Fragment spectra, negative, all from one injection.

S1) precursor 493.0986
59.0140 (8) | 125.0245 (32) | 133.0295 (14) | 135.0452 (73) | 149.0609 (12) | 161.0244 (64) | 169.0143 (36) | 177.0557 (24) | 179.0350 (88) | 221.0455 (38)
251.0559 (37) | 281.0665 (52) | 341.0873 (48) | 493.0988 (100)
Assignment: Ion C22H21O13-, likely [M-H]- of C22H22O13; structure open. CE 27.5.
Assigned peaks: 59.0140: C2H3O2- | 125.0245: C6H5O3- | 133.0295: C8H5O2- | 135.0452: C8H7O2- | 149.0609: C9H9O2- | 161.0244: C9H5O3- | 169.0143: C7H5O5- | 177.0557: C10H9O3- | 179.0350: C9H7O4- | 221.0455: C11H9O5- | 251.0559: C12H11O6- | 281.0665: C13H13O7- | 341.0873: C15H17O9- | 493.0988: precursor
Candidates for C22H22O13 [M-H]-, with the chance of each: O=C(C=Cc1ccc(O)c(O)c1)OCC1OC(OC(=O)c2cc(O)c(O)c(O)c2)C(O)C(O)C1O (in silico), p=0.12 | not listed, p=0.88

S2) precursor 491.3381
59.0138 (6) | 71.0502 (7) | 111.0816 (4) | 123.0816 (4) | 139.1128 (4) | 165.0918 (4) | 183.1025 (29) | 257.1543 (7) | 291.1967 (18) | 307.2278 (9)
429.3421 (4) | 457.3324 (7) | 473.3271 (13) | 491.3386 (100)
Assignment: Ion C29H47O6-, likely [M-H]- of C29H48O6; structure open. CE 27.5.
Assigned peaks: 59.0138: C2H3O2- | 71.0502: C4H7O- | 111.0816: C7H11O- | 123.0816: C8H11O- | 139.1128: C9H15O- | 165.0918: C10H13O2- | 183.1025: C10H15O3- | 257.1543: C17H21O2- | 291.1967: C18H27O3- | 307.2278: C19H31O3- | 473.3271: C29H45O5- (H2O lost) | 491.3386: precursor

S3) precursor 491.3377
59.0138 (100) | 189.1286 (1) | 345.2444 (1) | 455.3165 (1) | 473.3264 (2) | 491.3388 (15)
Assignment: Ion C29H47O6-, likely [M-H]- of C29H48O6; structure open. Likely class: Steroids and steroid derivatives. CE 27.5.
Assigned peaks: 59.0138: C2H3O2- | 491.3388: precursor

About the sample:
Species named by the depositors: Rosa multiflora
MS platform: Q Exactive
Project: Reference metabolome of Rosa multiflora, several tissues, redundant spectra removed
